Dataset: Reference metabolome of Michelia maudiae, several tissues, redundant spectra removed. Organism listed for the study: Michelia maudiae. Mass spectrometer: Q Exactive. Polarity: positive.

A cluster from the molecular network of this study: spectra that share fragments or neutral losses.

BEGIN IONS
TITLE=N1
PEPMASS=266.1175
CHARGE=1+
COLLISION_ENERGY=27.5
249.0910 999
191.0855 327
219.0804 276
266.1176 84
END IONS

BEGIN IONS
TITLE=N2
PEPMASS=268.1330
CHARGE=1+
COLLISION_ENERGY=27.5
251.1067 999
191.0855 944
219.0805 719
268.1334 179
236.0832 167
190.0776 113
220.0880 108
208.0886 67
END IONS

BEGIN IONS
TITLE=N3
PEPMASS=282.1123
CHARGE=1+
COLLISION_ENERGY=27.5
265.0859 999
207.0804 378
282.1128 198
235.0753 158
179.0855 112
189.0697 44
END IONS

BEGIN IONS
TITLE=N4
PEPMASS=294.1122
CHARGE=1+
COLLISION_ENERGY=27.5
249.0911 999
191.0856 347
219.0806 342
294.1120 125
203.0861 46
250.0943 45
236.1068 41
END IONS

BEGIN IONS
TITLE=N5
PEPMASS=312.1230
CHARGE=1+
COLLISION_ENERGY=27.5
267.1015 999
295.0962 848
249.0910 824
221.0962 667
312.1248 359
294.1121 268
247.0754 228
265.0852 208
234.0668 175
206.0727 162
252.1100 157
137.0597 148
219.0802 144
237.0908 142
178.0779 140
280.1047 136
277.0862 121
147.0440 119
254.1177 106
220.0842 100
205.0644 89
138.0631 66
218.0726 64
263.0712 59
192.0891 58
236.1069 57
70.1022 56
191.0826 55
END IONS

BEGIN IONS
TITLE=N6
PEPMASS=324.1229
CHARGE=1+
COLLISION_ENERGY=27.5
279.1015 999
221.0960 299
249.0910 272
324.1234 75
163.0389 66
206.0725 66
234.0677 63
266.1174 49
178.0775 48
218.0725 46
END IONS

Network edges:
N2 = N1 +H2 (2.0155)
N3 = N1 +O (15.9948)
N4 = N1 +CO (27.9947)
N6 = N4 +CH2O (30.0107)
N6 = N5 +C (11.9999)

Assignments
N2: Main product ions: 251.1067 C17H15O2+, 191.0855 C15H11+. Level 2: 1-methoxy-5,6,6a,7-tetrahydro-4H-dibenzo[de,g]quinolin-2-ol | C17H17NO2 | [M+H]+ | c12cc(O)c(OC)c3c1C(Cc1ccccc1-3)NCC2 Stereochemistry is not determined.
N1: Peaks explained: 249.0910 C17H13O2+, 219.0804 C16H11O+, 191.0855 C15H11+. C17H15NO2, seen as [M+H]+. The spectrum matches Anonaine, c1ccc2c(c1)CC1NCCc3cc4c(c-2c31)OCO4 (MSI level 2).
N3: Level 3: related to the [M+H]+ ion of Anonaine, c1ccc2c(c1)CC1NCCc3cc4c(c-2c31)OCO4, with +O (+15.9949 Da). Ion C17H16NO3+, neutral C17H15NO3. Likely change: an extra oxygen (hydroxylated or oxidized form). The link is tentative.
N4: Main product ions: 249.0911 C17H13O2+, 219.0806 C16H11O+, 203.0861 C16H11+, 191.0856 C15H11+. Ion formula C18H16NO3+; adduct and structure open. Estimated probability 0.99.
N6: Ion formula C19H18NO4+; adduct and structure open.
N5: Ion formula C18H18NO4+; adduct and structure open.
